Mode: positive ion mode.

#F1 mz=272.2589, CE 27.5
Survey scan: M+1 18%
57.0708 / 7 [C4H9+]; 58.0660 / 11 [C3H8N+]; 62.0609 / 44 [C2H8NO+]; 69.0706 / 2; 71.0863 / 5 [C5H11+]; 81.0706 / 2 [C6H9+ (C10H25NO2 lost)]; 85.1018 / 4 [C6H13+ (C10H21NO2 lost)]; 88.0765 / 2; 90.9773 / 2; 95.0862 / 3 [C7H11+ (C9H23NO2 lost)]; 96.9653 / 2; 104.0712 / 17 [C4H10NO2+ (C12H24 lost)]; 109.1018 / 2; 123.1174 / 2; 195.1385 / 2; 254.2483 / 9 [C16H32NO+ (H2O lost)]; 255.2321 / 5 [C16H31O2+ (NH3 lost)]; 272.2589 / 100 [precursor]
Assignment: Fragments are those of a N-acylethanolamine. Mass fits NAE 14:0, C16H33NO2, as [M+H]+. Eluted at 2.8 min.

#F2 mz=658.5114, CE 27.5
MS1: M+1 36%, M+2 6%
57.0708 / 4 [C4H9+]; 59.0501 / 4; 69.0707 / 4 [C5H9+]; 71.0864 / 4 [C5H11+]; 73.0656 / 3 [C4H9O+]; 85.1019 / 3 [C6H13+]; 87.0447 / 10 [C4H7O2+]; 87.0812 / 6; 89.0604 / 100 [C4H9O2+]; 102.0920 / 3; 103.0760 / 4 [C5H11O2+]; 107.0709 / 10 [C4H11O3+]; 121.1229 / 4; 131.0706 / 3 [C6H11O3+]; 131.1072 / 2 [C7H15O2+]; 133.0863 / 90 [C6H13O3+]; 149.1177 / 22 [C7H17O3+]; 177.1126 / 20 [C8H17O4+]
Assignment: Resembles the [M+NH4]+ spectrum of Polidocanol (CCCCCCCCCCCCOCCOCCOCCOCCOCCOCCOCCOCCOCCO, m/z 600.4681); the precursor differs by +C3H6O. Likely C33H68O11, observed as [M+NH4]+. The scaffold is a hypothesis. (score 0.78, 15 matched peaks). Eluted at 3.2 min.

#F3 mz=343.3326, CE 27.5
57.0707 / 4; 80.9485 / 2; 88.0763 / 3; 96.9632 / 2; 175.0159 / 10; 203.0473 / 6; 231.0785 / 7; 240.2326 / 23 [C15H30NO+ (C5H13NO lost)]; 259.1098 / 11; 282.2797 / 100 [C18H36NO+ (C2H7NO lost)]; 287.1411 / 12; 319.1676 / 2; 326.3060 / 15 [C20H40NO2+ (NH3 lost)]; 343.3326 / 15 [precursor]
Assignment: Ion C20H43N2O2+, likely [M+H]+ of C20H42N2O2; structure open. Eluted at 2.7 min.
Ranked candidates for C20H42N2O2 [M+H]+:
  N-[2-(2-hydroxyethylamino)ethyl]hexadecanamide, CCCCCCCCCCCCCCCC(=O)NCCNCCO, p=0.16
  CCCCCCCCCCCCCCCC(=O)N(CCN)CCO (in silico), p=0.06
  not listed, p=0.78

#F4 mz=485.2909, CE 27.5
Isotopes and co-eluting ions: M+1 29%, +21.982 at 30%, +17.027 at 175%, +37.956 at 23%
91.0549 / 8 [C7H7+]; 133.1016 / 100 [C10H13+]; 147.0807 / 2 [C10H11O+]; 149.0964 / 4 [C10H13O+]
Assignment: Level 3: C29H40O6 | [M+H]+ | OCC(O)C1OC(c2ccc(CCC)cc2)OC2C(CCC)OC(c3ccc(CCC)cc3)OC12 or isomer. Eluted at 3.1 min.

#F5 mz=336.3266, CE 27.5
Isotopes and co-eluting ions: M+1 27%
57.0708 / 29 [C4H9+]; 67.0551 / 32 [C5H7+]; 69.0707 / 61 [C5H9+]; 81.0706 / 91 [C6H9+]; 83.0863 / 67 [C6H11+]; 95.0862 / 100 [C7H11+]; 97.1018 / 65 [C7H13+]; 107.0861 / 22 [C8H11+]; 109.1018 / 71 [C8H13+]; 111.1174 / 32 [C8H15+]; 114.0919 / 22 [C6H12NO+]; 121.1017 / 37 [C9H13+]; 123.1173 / 45 [C9H15+]; 133.1016 / 26 [C10H13+]; 135.1172 / 31 [C10H15+]; 161.1329 / 22 [C12H17+ (C10H25NO lost)]; 301.2895 / 44 [C22H37+ (H2O + NH3 lost)]; 319.3002 / 56 [C22H39O+ (NH3 lost)]
Assignment: Composition C22H42NO+; not identified further. Eluted at 3.2 min.

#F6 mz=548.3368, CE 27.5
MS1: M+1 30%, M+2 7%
86.0971 / 6 [C5H12N+]; 89.0603 / 2; 96.9634 / 2; 184.0738 / 100 [C5H15NO4P+]
Assignment: Composition C27H51NO8P+; not identified further. Eluted at 2.5 min.

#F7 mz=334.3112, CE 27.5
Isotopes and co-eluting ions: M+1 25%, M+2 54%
67.0551 / 42 [C5H7+]; 81.0706 / 100 [C6H9+]; 83.0863 / 28 [C6H11+]; 95.0862 / 95 [C7H11+]; 96.9625 / 20; 97.1017 / 16 [C7H13+]; 107.0860 / 16 [C8H11+]; 109.1018 / 67 [C8H13+]; 121.1018 / 30 [C9H13+]; 123.1173 / 36 [C9H15+]; 135.1172 / 30 [C10H15+ (C12H25NO lost)]; 137.1328 / 15 [C10H17+ (C12H23NO lost)]; 149.1330 / 22 [C11H17+ (C11H23NO lost)]; 164.9208 / 53; 180.8951 / 20; 215.1283 / 20; 317.2847 / 78 [C22H37O+ (NH3 lost)]; 334.3108 / 22 [precursor]
Assignment: Composition C22H40NO+; not identified further. Eluted at 2.7 min.

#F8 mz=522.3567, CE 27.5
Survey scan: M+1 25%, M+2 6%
60.0817 / 3; 86.0972 / 9 [C5H12N+]; 104.1076 / 60 [C5H14NO+]; 184.0738 / 100 [C5H15NO4P+]; 504.3463 / 4; 522.3574 / 4 [precursor]
Assignment: LPC 18:1, C26H52NO7P, [M+H]+; lysophosphatidylcholine by its class-specific fragments. Eluted at 3.3 min.

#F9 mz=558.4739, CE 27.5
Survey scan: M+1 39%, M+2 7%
50.9316 / 4; 57.0707 / 3; 62.0527 / 4; 71.0863 / 3 [C5H11+]; 74.0973 / 5 [C4H12N+]; 84.0814 / 3 [C5H10N+]; 89.0604 / 7; 123.1172 / 2; 133.0862 / 4; 133.1015 / 5 [C10H13+]; 144.1021 / 4 [C7H14NO2+]; 180.1236 / 3 [C7H18NO4+]; 184.1700 / 16 [C11H22NO+]; 282.2798 / 19 [C18H36NO+]; 400.3435 / 9 [C23H46NO4+ (C9H18O2 lost)]; 418.3538 / 19 [C23H48NO5+ (C9H16O lost)]; 458.3850 / 74 [C26H52NO5+ (C6H12O lost)]; 558.4741 / 100 [precursor]
Assignment: Composition C32H64NO6+; not identified further. Eluted at 3.2 min.

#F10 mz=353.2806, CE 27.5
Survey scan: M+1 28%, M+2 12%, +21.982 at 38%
57.0708 / 4; 71.0863 / 4 [C5H11+]; 85.1019 / 2; 95.0862 / 4; 125.0714 / 4 [C6H9N2O+]; 126.0554 / 37 [C6H8NO2+]; 143.0819 / 100 [C6H11N2O2+]
Assignment: Composition C20H37N2O3+; not identified further. Eluted at 2.7 min.

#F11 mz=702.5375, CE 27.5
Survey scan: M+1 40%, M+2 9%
57.0708 / 3; 61.0657 / 2; 69.0708 / 4 [C5H9+]; 71.0864 / 3; 85.1019 / 3; 87.0448 / 10 [C4H7O2+]; 87.0811 / 6 [C5H11O+]; 89.0604 / 100 [C4H9O2+]; 96.9646 / 3; 107.0708 / 9 [C4H11O3+]; 117.0915 / 2; 121.1227 / 3; 130.0865 / 3; 131.0706 / 4 [C6H11O3+]; 133.0863 / 90 [C6H13O3+]; 149.1176 / 17 [C7H17O3+]; 177.1125 / 19 [C8H17O4+]; 221.1385 / 2
Assignment: Ion C35H76NO12+, likely [M+NH4]+ of C35H72O12; structure open. Eluted at 3.0 min.
Ranked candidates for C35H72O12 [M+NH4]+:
  CCCCCCCCCCCCCOCCOCCOCCOCCOCCOCCOCCOCCOCCOCCOCCO, p=0.30
  CC(C)CCCCCCCCCCOCCOCCOCCOCCOCCOCCOCCOCCOCCOCCOCCO, p=0.08
  not listed, p=0.62

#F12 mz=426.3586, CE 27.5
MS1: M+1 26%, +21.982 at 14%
57.0708 / 11 [C4H9+]; 60.0817 / 12 [C3H10N+]; 71.0863 / 6 [C5H11+]; 80.9485 / 4; 85.0291 / 100 [C4H5O2+]; 89.0604 / 9; 96.9651 / 7; 123.1173 / 6 [C9H15+]; 133.0863 / 7; 145.0862 / 6 [C7H13O3+]; 164.9208 / 19; 222.8797 / 7; 232.9088 / 5; 269.2477 / 5; 306.8528 / 8; 326.3056 / 8; 358.1508 / 6; 426.3585 / 36 [precursor]
Assignment: Composition C25H48NO4+; not identified further. Likely class: Fatty Acyls. Eluted at 3.1 min.

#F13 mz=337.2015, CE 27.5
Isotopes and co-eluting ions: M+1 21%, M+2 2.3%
57.0708 / 18 [C4H9+]; 65.9106 / 22; 67.0551 / 10 [C5H7+]; 69.0343 / 11 [C4H5O+]; 69.0708 / 10 [C5H9+]; 80.9486 / 17; 81.0707 / 27 [C6H9+]; 83.0862 / 10 [C6H11+]; 85.0290 / 11 [C4H5O2+]; 85.0656 / 14 [C5H9O+]; 95.0862 / 11 [C7H11+]; 109.0653 / 16 [C7H9O+]; 111.0809 / 36 [C7H11O+]; 127.0758 / 15 [C7H11O2+]; 133.1016 / 26 [C10H13+]; 149.0965 / 100 [C10H13O+ (C9H16O4 lost)]; 153.0913 / 21 [C9H13O2+ (C10H16O3 lost)]; 171.1018 / 11 [C9H15O3+ (C10H14O2 lost)]
Assignment: Ion C19H29O5+, likely [M+H]+ of C19H28O5; structure open. Eluted at 3.2 min.

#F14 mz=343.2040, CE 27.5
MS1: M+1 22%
57.0707 / 22 [C4H9+]; 80.9486 / 4; 96.9636 / 7; 109.1018 / 3; 164.9210 / 3; 175.0159 / 78 [C6H8O4P+ (C12H24 lost)]; 203.0472 / 54 [C8H12O4P+ (C10H20 lost)]; 231.0786 / 61 [C10H16O4P+ (C8H16 lost)]; 235.0734 / 18; 240.2326 / 43; 259.1099 / 83 [C12H20O4P+ (C6H12 lost)]; 263.1047 / 6; 282.2797 / 61; 287.1412 / 100 [C14H24O4P+ (C4H8 lost)]; 291.1360 / 15; 319.1675 / 13; 326.3063 / 9; 343.2050 / 3 [precursor]
Assignment: Ion C18H32O4P+, likely [M+H]+ of C18H31O4P; structure open. Eluted at 2.7 min.
Ranked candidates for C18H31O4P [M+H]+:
  (2,4-ditert-butylphenyl) diethyl phosphate, CCOP(=O)(OCC)Oc1ccc(C(C)(C)C)cc1C(C)(C)C, p=0.33
  2,6-ditert-butyl-4-diethoxyphosphorylphenol, CCOP(=O)(OCC)c1cc(C(C)(C)C)c(O)c(C(C)(C)C)c1, p=0.13
  not listed, p=0.54

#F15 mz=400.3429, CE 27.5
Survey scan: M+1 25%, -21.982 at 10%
57.0708 / 3; 60.0817 / 14 [C3H10N+]; 85.0292 / 100 [C4H5O2+]; 144.1024 / 2; 145.0863 / 8 [C7H13O3+]; 239.2377 / 3; 283.2637 / 8 [C18H35O2+ (C5H11NO2 lost)]; 311.2953 / 4; 341.2691 / 7 [C20H37O4+ (C3H9N lost)]; 400.3431 / 39 [precursor]
Assignment: Composition C23H46NO4+; not identified further. Likely class: Fatty Acyls. Eluted at 2.9 min.

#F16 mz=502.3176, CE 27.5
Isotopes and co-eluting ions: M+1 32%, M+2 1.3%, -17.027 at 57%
57.0708 / 4; 65.8985 / 4; 69.0344 / 3; 69.0707 / 3; 81.0706 / 5 [C6H9+]; 85.0291 / 4 [C4H5O2+]; 85.0655 / 10 [C5H9O+]; 91.0549 / 5 [C7H7+]; 103.0760 / 4; 109.0654 / 5 [C7H9O+]; 111.0810 / 10 [C7H11O+]; 127.0758 / 6 [C7H11O2+]; 133.1016 / 100 [C10H13+]; 147.0808 / 3; 149.0965 / 28 [C10H13O+]; 153.0914 / 11 [C9H13O2+]; 171.1020 / 25 [C9H15O3+]; 189.1126 / 14 [C9H17O4+]
Assignment: Composition C29H44NO6+; not identified further. Likely class: Benzene and substituted derivatives. Eluted at 3.1 min.

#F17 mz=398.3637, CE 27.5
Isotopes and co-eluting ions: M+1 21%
57.0706 / 2 [C4H9+]; 74.0609 / 3 [C3H8NO+]; 80.9486 / 4; 81.0707 / 2 [C6H9+]; 89.0603 / 2; 95.0862 / 3 [C7H11+]; 96.9641 / 7; 97.1019 / 2 [C7H13+]; 98.0972 / 2 [C6H12N+]; 124.1125 / 3 [C8H14N+]; 142.1230 / 34 [C8H16NO+]; 160.1334 / 8 [C8H18NO2+]; 164.9206 / 3; 283.2638 / 34 [C18H35O2+ (C6H13NO lost)]; 309.2805 / 7 [C20H37O2+ (C4H11NO lost)]; 357.1474 / 4; 380.3533 / 16 [C24H46NO2+ (H2O lost)]; 398.3638 / 100 [precursor]
Assignment: Ion C24H48NO3+, likely [M+H]+ of C24H47NO3; structure open. Eluted at 3.3 min.

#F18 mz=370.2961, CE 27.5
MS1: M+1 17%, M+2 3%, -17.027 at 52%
57.0708 / 29 [C4H9+]; 71.0863 / 88 [C5H11+]; 80.9486 / 12; 85.1019 / 51 [C6H13+]; 89.0604 / 53; 90.9773 / 8; 96.9644 / 15; 107.0708 / 8 [C4H11O3+]; 107.9674 / 10; 121.0653 / 100 [C8H9O+]; 133.0862 / 35; 139.0759 / 20 [C8H11O2+]; 147.0810 / 8 [C10H11O+]; 164.9207 / 27; 165.0914 / 86 [C10H13O2+]; 183.1021 / 9 [C10H15O3+ (C11H25NO lost)]; 227.1283 / 74 [C12H19O4+ (C9H21N lost)]; 328.0819 / 31
Assignment: Ion C21H40NO4+, likely [M+NH4]+ of C21H36O4; structure open. Eluted at 2.6 min.
Ranked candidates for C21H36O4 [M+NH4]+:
  CCCCCCC(C)(C)c1ccc(OCCOCCOCCO)cc1, p=0.30
  not listed, p=0.70

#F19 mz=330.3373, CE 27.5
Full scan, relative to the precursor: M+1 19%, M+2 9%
88.0764 / 2; 96.9634 / 1; 102.0919 / 1; 106.0869 / 2; 312.3268 / 3 [C20H42NO+ (H2O lost)]; 330.3374 / 100 [precursor]
Assignment: Composition C20H44NO2+; not identified further. Eluted at 2.6 min.

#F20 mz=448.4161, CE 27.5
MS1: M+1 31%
89.0604 / 3; 133.0863 / 2; 219.1749 / 100 [C15H23O+]; 230.2484 / 36 [C14H32NO+]
Assignment: Composition C29H54NO2+; not identified further. Eluted at 2.8 min.

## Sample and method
Source: Homo sapiens
Mass spectrometer: Thermo Q Exactive Orbitrap
Preparation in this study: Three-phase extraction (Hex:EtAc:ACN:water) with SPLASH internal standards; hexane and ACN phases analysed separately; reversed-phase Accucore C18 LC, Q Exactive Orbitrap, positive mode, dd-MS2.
Extract: acetonitrile phase (polar lipids)
Material: adipose tissue
Clinical group: healthy
Run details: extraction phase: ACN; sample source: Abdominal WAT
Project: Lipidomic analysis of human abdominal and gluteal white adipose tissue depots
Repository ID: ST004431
